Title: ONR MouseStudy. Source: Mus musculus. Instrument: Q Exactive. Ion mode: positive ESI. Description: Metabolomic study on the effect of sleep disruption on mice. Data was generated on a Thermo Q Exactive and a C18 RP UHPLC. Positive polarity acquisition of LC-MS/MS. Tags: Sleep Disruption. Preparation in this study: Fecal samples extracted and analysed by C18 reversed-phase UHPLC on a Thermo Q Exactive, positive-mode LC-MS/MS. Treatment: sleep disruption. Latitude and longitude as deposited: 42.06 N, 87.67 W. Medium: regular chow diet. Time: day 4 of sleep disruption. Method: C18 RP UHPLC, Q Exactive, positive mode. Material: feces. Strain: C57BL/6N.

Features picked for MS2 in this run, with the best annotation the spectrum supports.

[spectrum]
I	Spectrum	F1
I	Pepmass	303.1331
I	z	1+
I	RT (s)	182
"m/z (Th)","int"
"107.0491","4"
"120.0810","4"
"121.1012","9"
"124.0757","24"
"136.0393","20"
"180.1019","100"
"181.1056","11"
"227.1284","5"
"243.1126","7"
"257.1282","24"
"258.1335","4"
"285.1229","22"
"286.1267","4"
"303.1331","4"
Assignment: C16H19N2O4+; most likely C16H18N2O4 as [M+H]+. No structure assigned.
Assigned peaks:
  303.1331 C16H19N2O4+ (precursor)
  285.1229 C16H17N2O3+ loss of H2O
  257.1282 C15H17N2O2+ loss of CH2O2
  243.1126 C14H15N2O2+ loss of C2H4O2
  180.1019 C10H14NO2+
  136.0393 C7H6NO2+
  124.0757 C7H10NO+
  121.1012 C9H13+
  107.0491 C7H7O+

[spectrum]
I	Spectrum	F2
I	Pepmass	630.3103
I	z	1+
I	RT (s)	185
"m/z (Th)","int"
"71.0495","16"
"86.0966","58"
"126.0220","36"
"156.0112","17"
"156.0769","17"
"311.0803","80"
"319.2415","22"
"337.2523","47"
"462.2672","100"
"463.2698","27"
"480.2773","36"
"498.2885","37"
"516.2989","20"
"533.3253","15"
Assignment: Composition C26H52N3O10S2+; not identified further. Another ion of the same compound would help confirm this.
Assigned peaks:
  533.3253 C26H49N2O7S+ loss of H3NO3S
  156.0769 C6H10N3O2+
  156.0112 C6H6NO2S+
  126.0220 C2H8NO3S+
  86.0966 C5H12N+
  71.0495 C4H7O+

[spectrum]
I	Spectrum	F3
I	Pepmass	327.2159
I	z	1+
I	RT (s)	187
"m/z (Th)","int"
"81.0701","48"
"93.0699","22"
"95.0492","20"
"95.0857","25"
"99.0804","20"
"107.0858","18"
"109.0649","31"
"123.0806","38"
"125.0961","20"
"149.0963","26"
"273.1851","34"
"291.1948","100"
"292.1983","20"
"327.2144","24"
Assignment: Composition C18H31O5+; not identified further.
Assigned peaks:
  327.2144 C18H31O5+ (precursor)
  291.1948 C18H27O3+ loss of 2 H2O
  273.1851 C18H25O2+ loss of 3 H2O
  149.0963 C10H13O+
  125.0961 C8H13O+
  123.0806 C8H11O+
  109.0649 C7H9O+
  107.0858 C8H11+
  99.0804 C6H11O+
  95.0857 C7H11+
  95.0492 C6H7O+
  93.0699 C7H9+
  81.0701 C6H9+

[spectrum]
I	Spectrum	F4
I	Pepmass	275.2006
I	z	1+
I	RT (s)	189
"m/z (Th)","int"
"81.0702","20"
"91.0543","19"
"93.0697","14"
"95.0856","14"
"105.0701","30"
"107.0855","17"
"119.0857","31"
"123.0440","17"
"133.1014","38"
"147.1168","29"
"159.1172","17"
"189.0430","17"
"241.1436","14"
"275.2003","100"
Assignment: Precursor ion composition C18H27O2+; no structure assigned.
Assigned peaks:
  275.2003 C18H27O2+ (precursor)
  159.1172 C12H15+
  147.1168 C11H15+
  133.1014 C10H13+
  123.0440 C7H7O2+
  119.0857 C9H11+
  107.0855 C8H11+
  105.0701 C8H9+
  95.0856 C7H11+
  93.0697 C7H9+
  91.0543 C7H7+
  81.0702 C6H9+

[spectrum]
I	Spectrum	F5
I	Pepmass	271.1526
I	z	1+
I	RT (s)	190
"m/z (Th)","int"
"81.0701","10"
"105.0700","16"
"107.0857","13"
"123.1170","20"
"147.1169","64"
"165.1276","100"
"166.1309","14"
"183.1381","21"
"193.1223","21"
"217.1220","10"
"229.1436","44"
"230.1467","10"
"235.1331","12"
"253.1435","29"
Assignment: C14H23O5+; most likely C14H22O5 as [M+H]+. No structure assigned.
Assigned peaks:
  253.1435 C14H21O4+ loss of H2O
  235.1331 C14H19O3+ loss of 2 H2O
  229.1436 C12H21O4+ loss of C2H2O
  217.1220 C14H17O2+ loss of 3 H2O
  193.1223 C12H17O2+ loss of C2H6O3
  183.1381 C11H19O2+ loss of C3H4O3
  165.1276 C11H17O+
  147.1169 C11H15+
  123.1170 C9H15+
  107.0857 C8H11+
  105.0700 C8H9+
  81.0701 C6H9+

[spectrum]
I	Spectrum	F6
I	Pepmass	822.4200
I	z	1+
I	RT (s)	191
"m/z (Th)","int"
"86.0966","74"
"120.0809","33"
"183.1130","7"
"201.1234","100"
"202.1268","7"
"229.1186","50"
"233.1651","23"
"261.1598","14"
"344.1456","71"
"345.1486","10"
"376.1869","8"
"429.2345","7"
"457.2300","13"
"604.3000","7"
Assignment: C38H60N7O13+; most likely C38H59N7O13 as [M+H]+. No structure assigned.
Assigned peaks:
  261.1598 C15H21N2O2+
  233.1651 C14H21N2O+
  201.1234 C9H17N2O3+
  183.1130 C9H15N2O2+
  120.0809 C8H10N+
  86.0966 C5H12N+

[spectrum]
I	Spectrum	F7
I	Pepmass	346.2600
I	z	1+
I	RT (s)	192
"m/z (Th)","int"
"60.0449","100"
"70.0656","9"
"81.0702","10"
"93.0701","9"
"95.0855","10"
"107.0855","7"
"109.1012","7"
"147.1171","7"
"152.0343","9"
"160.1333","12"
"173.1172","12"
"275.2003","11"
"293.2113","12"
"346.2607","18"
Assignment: Composition C18H36NO5+; not identified further.
Assigned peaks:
  346.2607 C18H36NO5+ (precursor)
  293.2113 C18H29O3+ loss of 2 H2O + NH3
  275.2003 C18H27O2+ loss of H9NO3
  173.1172 C9H17O3+
  160.1333 C8H18NO2+
  147.1171 C11H15+
  109.1012 C8H13+
  107.0855 C8H11+
  95.0855 C7H11+
  93.0701 C7H9+
  81.0702 C6H9+
  70.0656 C4H8N+
  60.0449 C2H6NO+

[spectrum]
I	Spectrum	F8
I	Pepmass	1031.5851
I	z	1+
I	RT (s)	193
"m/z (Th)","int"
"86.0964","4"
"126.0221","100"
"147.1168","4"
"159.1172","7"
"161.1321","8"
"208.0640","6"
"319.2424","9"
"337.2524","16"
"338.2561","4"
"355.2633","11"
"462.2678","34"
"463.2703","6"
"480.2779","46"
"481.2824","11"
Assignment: Composition C52H91N2O14S2+; not identified further.
Assigned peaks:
  355.2633 C24H35O2+
  208.0640 C7H14NO4S+
  161.1321 C12H17+
  159.1172 C12H15+
  147.1168 C11H15+
  126.0221 C2H8NO3S+
  86.0964 C5H12N+
Possible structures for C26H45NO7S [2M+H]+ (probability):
  taurohyocholic acid, CC(CCC(=O)NCCS(=O)(=O)O)C1CCC2C3C(O)C(O)C4CC(O)CCC4(C)C3CCC12C (30%)
  something else (70%)

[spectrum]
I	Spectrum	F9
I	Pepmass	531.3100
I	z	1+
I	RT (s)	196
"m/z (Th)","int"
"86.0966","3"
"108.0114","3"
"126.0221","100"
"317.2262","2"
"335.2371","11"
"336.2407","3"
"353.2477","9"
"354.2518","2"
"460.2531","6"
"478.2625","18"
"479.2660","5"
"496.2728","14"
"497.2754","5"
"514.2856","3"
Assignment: C26H47N2O7S+; most likely C26H43NO7S as [M+NH4]+. No structure assigned. Class: Steroids and steroid derivatives.
Assigned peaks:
  496.2728 C26H42NO6S+ loss of H2O + NH3
  478.2625 C26H40NO5S+ loss of 2 H2O + NH3
  460.2531 C26H38NO4S+ loss of H9NO3
  126.0221 C2H8NO3S+
Possible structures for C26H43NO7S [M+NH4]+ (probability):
  CC(CCC(=O)NCCS(=O)(=O)O)C1CCC2C3C(=O)C(O)C4CC(O)CCC4(C)C3CCC12C (in silico) (14%)
  7-oxo-taurodeoxycholate, CC(CCC(=O)NCCS(=O)(=O)O)C1CCC2C3C(=O)CC4CC(O)CCC4(C)C3CC(O)C12C (14%)
  something else (72%)

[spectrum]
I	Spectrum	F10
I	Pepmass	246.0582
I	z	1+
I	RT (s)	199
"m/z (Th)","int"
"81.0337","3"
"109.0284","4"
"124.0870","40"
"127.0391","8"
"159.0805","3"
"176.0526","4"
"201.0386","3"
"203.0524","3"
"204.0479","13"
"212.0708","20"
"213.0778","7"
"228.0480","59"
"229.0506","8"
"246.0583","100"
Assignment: C13H12NO2S+; most likely C13H11NO2S as [M+H]+. No structure assigned.
Assigned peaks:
  246.0583 C13H12NO2S+ (precursor)
  228.0480 C13H10NOS+ loss of H2O
  213.0778 C13H11NO2+•
  212.0708 C13H10NO2+ loss of H2S
  204.0479 C11H10NOS+ loss of C2H2O
  203.0524 C12H11OS+ loss of HNCO
  201.0386 C12H9OS+ loss of CH3NO
  176.0526 C10H10NS+ loss of C3H2O2
  159.0805 C11H11O+ loss of C2HNOS
  109.0284 C6H5O2+
  81.0337 C5H5O+

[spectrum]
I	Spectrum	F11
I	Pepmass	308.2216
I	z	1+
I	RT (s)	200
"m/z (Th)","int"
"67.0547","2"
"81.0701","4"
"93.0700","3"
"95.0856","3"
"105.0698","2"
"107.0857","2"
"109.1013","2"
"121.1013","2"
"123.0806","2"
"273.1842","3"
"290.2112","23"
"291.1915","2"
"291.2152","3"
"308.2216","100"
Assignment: Composition C18H30NO3+; not identified further.
Assigned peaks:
  308.2216 C18H30NO3+ (precursor)
  290.2112 C18H28NO2+ loss of H2O
  273.1842 C18H25O2+ loss of H2O + NH3
  123.0806 C8H11O+
  121.1013 C9H13+
  109.1013 C8H13+
  107.0857 C8H11+
  105.0698 C8H9+
  95.0856 C7H11+
  93.0700 C7H9+
  81.0701 C6H9+
  67.0547 C5H7+

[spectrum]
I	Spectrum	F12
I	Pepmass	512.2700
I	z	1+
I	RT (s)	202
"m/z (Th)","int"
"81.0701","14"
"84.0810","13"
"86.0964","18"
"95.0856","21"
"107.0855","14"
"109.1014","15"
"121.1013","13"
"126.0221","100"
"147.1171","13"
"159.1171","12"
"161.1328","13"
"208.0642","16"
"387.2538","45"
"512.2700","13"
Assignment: C26H42NO7S+; most likely C26H41NO7S as [M+H]+. No structure assigned. Class: Steroids and steroid derivatives.
Assigned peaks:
  512.2700 C26H42NO7S+ (precursor)
  208.0642 C7H14NO4S+
  161.1328 C12H17+
  159.1171 C12H15+
  147.1171 C11H15+
  126.0221 C2H8NO3S+
  121.1013 C9H13+
  109.1014 C8H13+
  107.0855 C8H11+
  95.0856 C7H11+
  86.0964 C5H12N+
  84.0810 C5H10N+
  81.0701 C6H9+

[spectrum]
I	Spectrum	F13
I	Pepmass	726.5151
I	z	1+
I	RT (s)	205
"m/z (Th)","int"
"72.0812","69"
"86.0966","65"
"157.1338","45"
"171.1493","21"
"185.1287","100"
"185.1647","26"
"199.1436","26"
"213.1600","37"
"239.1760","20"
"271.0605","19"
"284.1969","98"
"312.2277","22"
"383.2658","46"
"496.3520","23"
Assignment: C36H68N7O8+; most likely C36H67N7O8 as [M+H]+. No structure assigned.
Assigned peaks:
  496.3520 C25H46N5O5+
  312.2277 C16H30N3O3+
  284.1969 C14H26N3O3+
  239.1760 C13H23N2O2+
  213.1600 C11H21N2O2+
  199.1436 C10H19N2O2+
  185.1647 C10H21N2O+
  185.1287 C9H17N2O2+
  171.1493 C9H19N2O+
  157.1338 C8H17N2O+
  86.0966 C5H12N+
  72.0812 C4H10N+

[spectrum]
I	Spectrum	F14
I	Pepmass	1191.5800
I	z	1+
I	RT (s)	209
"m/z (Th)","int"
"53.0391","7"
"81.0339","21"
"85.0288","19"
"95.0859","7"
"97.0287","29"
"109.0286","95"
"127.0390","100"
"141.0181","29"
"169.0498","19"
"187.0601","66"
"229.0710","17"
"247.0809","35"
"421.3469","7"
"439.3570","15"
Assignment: Composition C57H91O26+; not identified further. Class: Organooxygen compounds.
Assigned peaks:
  439.3570 C30H47O2+
  421.3469 C30H45O+
  247.0809 C10H15O7+
  229.0710 C10H13O6+
  187.0601 C8H11O5+
  169.0498 C8H9O4+
  141.0181 C6H5O4+
  127.0390 C6H7O3+
  109.0286 C6H5O2+
  97.0287 C5H5O2+
  95.0859 C7H11+
  85.0288 C4H5O2+
  81.0339 C5H5O+
  53.0391 C4H5+

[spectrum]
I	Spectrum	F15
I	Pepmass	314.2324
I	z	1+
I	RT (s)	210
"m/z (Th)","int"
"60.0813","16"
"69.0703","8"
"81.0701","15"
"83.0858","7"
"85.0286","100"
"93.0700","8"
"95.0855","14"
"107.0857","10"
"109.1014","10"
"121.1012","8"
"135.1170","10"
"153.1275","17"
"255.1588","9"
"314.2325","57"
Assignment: [M+H]+ of CAR 10:1, C17H31NO4 (rule-based lipid annotation).
Assigned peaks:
  314.2325 C17H32NO4+ (precursor)
  255.1588 C14H23O4+ loss of C3H9N
  153.1275 C10H17O+
  135.1170 C10H15+
  121.1012 C9H13+
  109.1014 C8H13+
  107.0857 C8H11+
  95.0855 C7H11+
  93.0700 C7H9+
  85.0286 C4H5O2+
  83.0858 C6H11+
  81.0701 C6H9+
  69.0703 C5H9+
  60.0813 C3H10N+

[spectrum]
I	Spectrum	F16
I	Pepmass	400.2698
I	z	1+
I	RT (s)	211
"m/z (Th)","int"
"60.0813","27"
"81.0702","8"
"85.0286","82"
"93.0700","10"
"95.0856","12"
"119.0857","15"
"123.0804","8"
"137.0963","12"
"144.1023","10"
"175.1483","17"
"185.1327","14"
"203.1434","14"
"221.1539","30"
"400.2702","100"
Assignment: Level 3: CAR 14:2;O2 | C21H37NO6 | [M+H]+.
Assigned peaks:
  400.2702 C21H38NO6+ (precursor)
  221.1539 C14H21O2+
  203.1434 C14H19O+
  185.1327 C14H17+
  175.1483 C13H19+
  144.1023 C7H14NO2+
  137.0963 C9H13O+
  123.0804 C8H11O+
  119.0857 C9H11+
  95.0856 C7H11+
  93.0700 C7H9+
  85.0286 C4H5O2+
  81.0702 C6H9+
  60.0813 C3H10N+

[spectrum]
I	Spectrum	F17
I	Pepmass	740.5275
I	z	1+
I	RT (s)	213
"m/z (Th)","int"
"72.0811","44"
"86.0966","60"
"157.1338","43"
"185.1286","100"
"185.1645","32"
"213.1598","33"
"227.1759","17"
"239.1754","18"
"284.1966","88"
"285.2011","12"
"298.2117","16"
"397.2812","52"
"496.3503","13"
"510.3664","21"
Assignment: C37H70N7O8+; most likely C37H69N7O8 as [M+H]+. No structure assigned.
Assigned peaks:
  510.3664 C26H48N5O5+
  496.3503 C25H46N5O5+
  298.2117 C15H28N3O3+
  284.1966 C14H26N3O3+
  239.1754 C13H23N2O2+
  227.1759 C12H23N2O2+
  213.1598 C11H21N2O2+
  185.1645 C10H21N2O+
  185.1286 C9H17N2O2+
  157.1338 C8H17N2O+
  86.0966 C5H12N+
  72.0811 C4H10N+

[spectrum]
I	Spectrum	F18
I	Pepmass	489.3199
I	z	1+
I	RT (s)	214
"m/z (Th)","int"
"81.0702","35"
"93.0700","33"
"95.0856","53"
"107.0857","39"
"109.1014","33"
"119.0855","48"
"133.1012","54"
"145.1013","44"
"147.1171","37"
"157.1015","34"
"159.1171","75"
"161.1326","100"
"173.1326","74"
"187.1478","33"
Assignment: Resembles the [M+H]+ spectrum of a known compound (CC1CCC2(C(=O)O)CCC3(C)C(=CCC4C5(C)C(O)C(O)C(O)C(C)(C)C5CCC43C)C2C1(C)O, m/z 505.3524); the precursor differs by -CH4. So [M+H]+ of C29H44O6. The formula is firmer than the structure.
Assigned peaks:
  187.1478 C14H19+
  173.1326 C13H17+
  161.1326 C12H17+
  159.1171 C12H15+
  157.1015 C12H13+
  147.1171 C11H15+
  145.1013 C11H13+
  133.1012 C10H13+
  119.0855 C9H11+
  107.0857 C8H11+
  95.0856 C7H11+
  93.0700 C7H9+

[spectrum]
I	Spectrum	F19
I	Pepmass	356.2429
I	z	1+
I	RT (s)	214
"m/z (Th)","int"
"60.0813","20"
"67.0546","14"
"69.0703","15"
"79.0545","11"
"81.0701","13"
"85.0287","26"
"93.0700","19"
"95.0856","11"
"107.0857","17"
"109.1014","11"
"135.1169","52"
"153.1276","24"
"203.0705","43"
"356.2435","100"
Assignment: CAR 12:2;O, C19H33NO5, [M+H]+; acylcarnitine by its class-specific fragments.
Assigned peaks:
  356.2435 C19H34NO5+ (precursor)
  153.1276 C10H17O+
  135.1169 C10H15+
  109.1014 C8H13+
  107.0857 C8H11+
  95.0856 C7H11+
  93.0700 C7H9+
  85.0287 C4H5O2+
  81.0701 C6H9+
  79.0545 C6H7+
  69.0703 C5H9+
  67.0546 C5H7+
  60.0813 C3H10N+

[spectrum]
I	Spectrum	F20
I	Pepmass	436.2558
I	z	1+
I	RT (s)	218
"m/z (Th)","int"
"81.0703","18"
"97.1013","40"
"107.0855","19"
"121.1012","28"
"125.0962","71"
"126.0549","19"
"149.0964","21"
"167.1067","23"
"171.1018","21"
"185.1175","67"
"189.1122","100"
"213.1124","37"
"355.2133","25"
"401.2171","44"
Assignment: C20H38NO9+; most likely C20H34O9 as [M+NH4]+. No structure assigned.
Assigned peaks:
  401.2171 C20H33O8+ loss of H2O + NH3
  355.2133 C19H31O6+ loss of CH7NO3
  213.1124 C11H17O4+
  189.1122 C9H17O4+
  185.1175 C10H17O3+
  171.1018 C9H15O3+
  167.1067 C10H15O2+
  149.0964 C10H13O+
  125.0962 C8H13O+
  121.1012 C9H13+
  107.0855 C8H11+
  97.1013 C7H13+
  81.0703 C6H9+

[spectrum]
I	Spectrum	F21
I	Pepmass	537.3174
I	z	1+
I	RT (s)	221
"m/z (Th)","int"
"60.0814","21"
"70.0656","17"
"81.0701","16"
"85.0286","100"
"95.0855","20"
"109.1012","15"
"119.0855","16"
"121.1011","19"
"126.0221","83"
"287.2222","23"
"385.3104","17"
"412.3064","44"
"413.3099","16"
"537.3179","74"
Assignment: C25H49N2O8S+; most likely C25H48N2O8S as [M+H]+. No structure assigned.
Assigned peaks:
  537.3179 C25H49N2O8S+ (precursor)
  412.3064 C23H42NO5+
  287.2222 C16H31O4+
  126.0221 C2H8NO3S+
  121.1011 C9H13+
  119.0855 C9H11+
  109.1012 C8H13+
  95.0855 C7H11+
  85.0286 C4H5O2+
  81.0701 C6H9+
  70.0656 C4H8N+
  60.0814 C3H10N+
Possible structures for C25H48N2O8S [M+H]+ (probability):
  C[N+](C)(C)CC(CC(=O)[O-])OC(=O)CCCCCCCCCCCCCCC(=O)NCCS(=O)(=O)O (in silico) (21%)
  something else (79%)

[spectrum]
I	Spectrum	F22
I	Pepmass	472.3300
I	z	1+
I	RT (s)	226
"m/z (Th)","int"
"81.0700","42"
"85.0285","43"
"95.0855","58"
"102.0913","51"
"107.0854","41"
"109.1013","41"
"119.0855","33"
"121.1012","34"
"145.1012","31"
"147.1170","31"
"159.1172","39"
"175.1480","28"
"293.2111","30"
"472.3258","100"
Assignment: Composition C25H46NO7+; not identified further.
Assigned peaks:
  472.3258 C25H46NO7+ (precursor)
  293.2111 C18H29O3+
  175.1480 C13H19+
  159.1172 C12H15+
  147.1170 C11H15+
  145.1012 C11H13+
  121.1012 C9H13+
  119.0855 C9H11+
  109.1013 C8H13+
  107.0854 C8H11+
  102.0913 C5H12NO+
  95.0855 C7H11+
  85.0285 C4H5O2+
  81.0700 C6H9+

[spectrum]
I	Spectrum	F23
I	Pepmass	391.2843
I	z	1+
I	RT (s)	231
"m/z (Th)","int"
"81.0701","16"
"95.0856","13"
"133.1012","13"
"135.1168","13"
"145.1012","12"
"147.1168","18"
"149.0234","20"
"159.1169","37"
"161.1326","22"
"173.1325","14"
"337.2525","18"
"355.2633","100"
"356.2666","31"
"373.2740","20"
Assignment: cholic acid, CC(CCC(=O)O)C1CCC2C3C(O)CC4CC(O)CCC4(C)C3CC(O)C12C or a close isomer (C24H40O5, [M+H-H2O]+).
Assigned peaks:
  373.2740 C24H37O3+ loss of H2O
  355.2633 C24H35O2+ loss of 2 H2O
  337.2525 C24H33O+ loss of 3 H2O
  173.1325 C13H17+
  161.1326 C12H17+
  159.1169 C12H15+
  149.0234 C8H5O3+
  147.1168 C11H15+
  145.1012 C11H13+
  135.1168 C10H15+
  133.1012 C10H13+
  95.0856 C7H11+
  81.0701 C6H9+
Possible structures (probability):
  3alpha,12alpha-Dihydroxy-5beta-chol-8-en-24-oic Acid, CC(CCC(=O)O)C1CCC2C3=C(CC(O)C21C)C1(C)CCC(O)CC1CC3 as [M+H]+ (16%)
  cholic acid, CC(CCC(=O)O)C1CCC2C3C(O)CC4CC(O)CCC4(C)C3CC(O)C12C as [M+H-H2O]+ (10%)
  avicholic acid, CC(CCC(=O)O)C1C(O)CC2C3C(O)CC4CC(O)CCC4(C)C3CCC21C as [M+H-H2O]+ (3%)
  something else (71%)

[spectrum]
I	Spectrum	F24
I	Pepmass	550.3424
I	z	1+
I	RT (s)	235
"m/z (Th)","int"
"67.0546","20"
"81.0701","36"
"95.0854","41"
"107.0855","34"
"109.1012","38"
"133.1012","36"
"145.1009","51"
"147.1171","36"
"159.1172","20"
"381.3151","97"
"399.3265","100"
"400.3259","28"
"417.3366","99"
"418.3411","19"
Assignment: Composition C27H52NO8S+; not identified further.
Assigned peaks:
  400.3259 C23H46NO2S+
  399.3265 C24H47O2S+
  159.1172 C12H15+
  147.1171 C11H15+
  145.1009 C11H13+
  133.1012 C10H13+
  109.1012 C8H13+
  107.0855 C8H11+
  95.0854 C7H11+
  81.0701 C6H9+
  67.0546 C5H7+

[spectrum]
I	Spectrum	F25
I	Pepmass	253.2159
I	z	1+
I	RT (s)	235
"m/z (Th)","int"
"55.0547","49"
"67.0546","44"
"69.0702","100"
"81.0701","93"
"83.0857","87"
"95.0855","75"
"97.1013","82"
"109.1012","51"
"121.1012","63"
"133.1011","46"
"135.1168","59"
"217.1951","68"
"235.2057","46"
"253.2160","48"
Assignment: Composition C16H29O2+; not identified further. Class: Fatty Acyls.
Assigned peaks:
  253.2160 C16H29O2+ (precursor)
  235.2057 C16H27O+ loss of H2O
  217.1951 C16H25+ loss of 2 H2O
  135.1168 C10H15+
  133.1011 C10H13+
  121.1012 C9H13+
  109.1012 C8H13+
  97.1013 C7H13+
  95.0855 C7H11+
  83.0857 C6H11+
  81.0701 C6H9+
  69.0702 C5H9+
  67.0546 C5H7+
  55.0547 C4H7+

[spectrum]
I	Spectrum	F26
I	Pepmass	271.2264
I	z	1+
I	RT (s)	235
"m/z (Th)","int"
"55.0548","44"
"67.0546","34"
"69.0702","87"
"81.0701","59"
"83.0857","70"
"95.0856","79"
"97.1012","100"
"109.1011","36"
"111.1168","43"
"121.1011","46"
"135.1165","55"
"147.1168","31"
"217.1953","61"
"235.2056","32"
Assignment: Composition C16H31O3+; not identified further.
Assigned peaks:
  235.2056 C16H27O+ loss of 2 H2O
  217.1953 C16H25+ loss of 3 H2O
  147.1168 C11H15+
  135.1165 C10H15+
  121.1011 C9H13+
  111.1168 C8H15+
  109.1011 C8H13+
  97.1012 C7H13+
  95.0856 C7H11+
  83.0857 C6H11+
  81.0701 C6H9+
  69.0702 C5H9+
  67.0546 C5H7+
  55.0548 C4H7+

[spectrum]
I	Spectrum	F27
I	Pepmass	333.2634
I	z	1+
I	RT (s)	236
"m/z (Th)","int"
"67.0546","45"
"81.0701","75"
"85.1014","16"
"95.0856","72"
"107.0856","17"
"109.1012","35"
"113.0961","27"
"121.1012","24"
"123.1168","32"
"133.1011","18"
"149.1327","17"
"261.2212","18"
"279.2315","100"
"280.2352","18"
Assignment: C18H37O5+; most likely C18H36O5 as [M+H]+. No structure assigned. Class: Fatty Acyls.
Assigned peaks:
  279.2315 C18H31O2+ loss of 3 H2O
  261.2212 C18H29O+ loss of H8O4
  149.1327 C11H17+
  133.1011 C10H13+
  123.1168 C9H15+
  121.1012 C9H13+
  113.0961 C7H13O+
  109.1012 C8H13+
  107.0856 C8H11+
  95.0856 C7H11+
  85.1014 C6H13+
  81.0701 C6H9+
  67.0546 C5H7+
Possible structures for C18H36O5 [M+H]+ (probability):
  CCCCCC(O)C(O)CC(O)CCCCCCCCC(=O)O (in silico) (5%)
  9,10,13-trihydroxystearic acid, CCCCCC(O)CCC(O)C(O)CCCCCCCC(=O)O (4%)
  9,12,13-trihydroxyoctadecanoic acid, CCCCCC(O)C(O)CCC(O)CCCCCCCC(=O)O (in silico) (3%)
  something else (88%)

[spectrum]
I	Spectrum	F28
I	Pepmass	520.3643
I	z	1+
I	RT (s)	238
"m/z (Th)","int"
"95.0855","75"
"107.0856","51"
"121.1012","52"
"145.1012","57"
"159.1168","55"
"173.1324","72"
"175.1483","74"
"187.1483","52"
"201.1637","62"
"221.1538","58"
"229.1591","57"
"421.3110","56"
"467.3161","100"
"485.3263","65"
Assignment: C30H50NO6+; most likely C30H46O6 as [M+NH4]+. No structure assigned. Class: Prenol lipids.
Assigned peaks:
  485.3263 C30H45O5+ loss of H2O + NH3
  467.3161 C30H43O4+ loss of 2 H2O + NH3
  421.3110 C29H41O2+ loss of CH9NO4
  229.1591 C16H21O+
  221.1538 C14H21O2+
  201.1637 C15H21+
  187.1483 C14H19+
  175.1483 C13H19+
  173.1324 C13H17+
  159.1168 C12H15+
  145.1012 C11H13+
  121.1012 C9H13+
  107.0856 C8H11+
  95.0855 C7H11+
Possible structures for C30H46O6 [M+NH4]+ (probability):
  ilexgeninA, CC1CCC2(C(=O)O)CCC3(C)C(=CCC4C5(C)CCC(O)C(C)(C(=O)O)C5CCC43C)C2C1(C)O (11%)
  1-Hydroxy-2-oxopomolic acid, CC1CCC2(C(=O)O)CCC3(C)C(=CCC4C5(C)C(O)C(=O)C(O)C(C)(C)C5CCC43C)C2C1(C)O (7%)
  something else (82%)

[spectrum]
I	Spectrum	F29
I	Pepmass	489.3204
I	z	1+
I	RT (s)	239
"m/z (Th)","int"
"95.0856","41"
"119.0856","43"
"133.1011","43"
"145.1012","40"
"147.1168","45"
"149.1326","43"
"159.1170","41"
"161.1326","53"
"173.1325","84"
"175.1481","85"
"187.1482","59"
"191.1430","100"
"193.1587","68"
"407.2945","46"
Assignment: C29H45O6+; most likely C29H44O6 as [M+H]+. No structure assigned.
Assigned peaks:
  407.2945 C28H39O2+ loss of CH6O4
  193.1587 C13H21O+
  191.1430 C13H19O+
  187.1482 C14H19+
  175.1481 C13H19+
  173.1325 C13H17+
  161.1326 C12H17+
  159.1170 C12H15+
  149.1326 C11H17+
  147.1168 C11H15+
  145.1012 C11H13+
  133.1011 C10H13+
  119.0856 C9H11+
  95.0856 C7H11+
Possible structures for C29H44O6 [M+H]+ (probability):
  CC1(C)CCC2(C(=O)O)CCC3=C(CCC4C3(C)CCC3C4(C)CC(O)C(O)C3(C)C(=O)O)C2C1 (16%)
  something else (84%)

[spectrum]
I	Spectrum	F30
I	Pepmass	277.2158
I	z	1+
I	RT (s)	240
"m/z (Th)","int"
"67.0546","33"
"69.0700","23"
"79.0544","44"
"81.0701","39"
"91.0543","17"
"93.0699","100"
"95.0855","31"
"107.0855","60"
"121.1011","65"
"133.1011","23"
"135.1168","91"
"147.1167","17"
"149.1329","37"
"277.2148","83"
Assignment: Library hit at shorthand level: FA 18:3;O | C18H30O3 | [M+H-H2O]+.
Assigned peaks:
  277.2148 C18H29O2+ (precursor)
  149.1329 C11H17+
  147.1167 C11H15+
  135.1168 C10H15+
  133.1011 C10H13+
  121.1011 C9H13+
  107.0855 C8H11+
  95.0855 C7H11+
  93.0699 C7H9+
  91.0543 C7H7+
  81.0701 C6H9+
  79.0544 C6H7+
  69.0700 C5H9+
  67.0546 C5H7+
